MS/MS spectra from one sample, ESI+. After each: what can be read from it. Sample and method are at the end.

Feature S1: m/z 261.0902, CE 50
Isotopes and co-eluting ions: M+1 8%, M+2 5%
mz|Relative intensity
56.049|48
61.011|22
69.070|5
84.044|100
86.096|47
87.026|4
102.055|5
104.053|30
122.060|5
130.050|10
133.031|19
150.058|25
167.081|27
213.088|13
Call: [M+H]+ of C10H16N2O4S. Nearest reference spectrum PyroGlu-Met, CSCCC(NC(=O)C1CCC(=O)N1)C(=O)O; the fit is partial, so an isomer is as likely. Eluted at 9.5 min.
Peak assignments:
  84.044 = C4H6NO+
  86.096 = C5H12N+
  102.055 = C4H8NO2+
  104.053 = C4H10NS+
  122.060 = C7H8NO+
  130.050 = C5H8NO3+
  133.031 = C5H9O2S+
  150.058 = C5H12NO2S+
  167.081 = C8H11N2O2+ (C2H6O2S lost)
  213.088 = C9H13N2O4+ (CH4S lost)

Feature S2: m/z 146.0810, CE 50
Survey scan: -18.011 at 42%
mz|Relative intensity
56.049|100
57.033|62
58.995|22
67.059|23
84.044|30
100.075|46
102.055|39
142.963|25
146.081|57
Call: Composition C6H12NO3+; not identified further. Estimated probability 0.92. Eluted at 9.5 min.
Chance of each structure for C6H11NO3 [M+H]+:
  2,5-dimethyl-1,3-oxazolidine-4-carboxylic acid, CC1NC(C(=O)O)C(C)O1 (0.16)
  2-(ethylideneamino)-3-hydroxybutanoic acid, CC=NC(C(=O)O)C(C)O (0.06)
  not listed (0.78)
Peak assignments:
  56.049 = C3H6N+ (C3H6O3 lost)
  57.033 = C3H5O+ (C3H7NO2 lost)
  84.044 = C4H6NO+ (C2H6O2 lost)
  100.075 = C5H10NO+ (CH2O2 lost)
  102.055 = C4H8NO2+ (C2H4O lost)
  146.081 = precursor

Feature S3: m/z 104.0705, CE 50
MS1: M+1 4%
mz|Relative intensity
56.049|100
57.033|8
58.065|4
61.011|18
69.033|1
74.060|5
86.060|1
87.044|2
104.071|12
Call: Composition C4H10NO2+; not identified further. Estimated probability 1.00. Eluted at 9.5 min.
Peak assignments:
  56.049 = C3H6N+ (CH4O2 lost)
  57.033 = C3H5O+ (CH5NO lost)
  58.065 = C3H8N+ (CH2O2 lost)
  74.060 = C3H8NO+ (CH2O lost)
  104.071 = precursor

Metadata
Sample origin: Escherichia coli
Mass spectrometer: Thermo Orbitrap Exploris 240
Dose: 4x MIC
Time: 0 h
Material: culture supernatant
Strain: clinical isolate
Data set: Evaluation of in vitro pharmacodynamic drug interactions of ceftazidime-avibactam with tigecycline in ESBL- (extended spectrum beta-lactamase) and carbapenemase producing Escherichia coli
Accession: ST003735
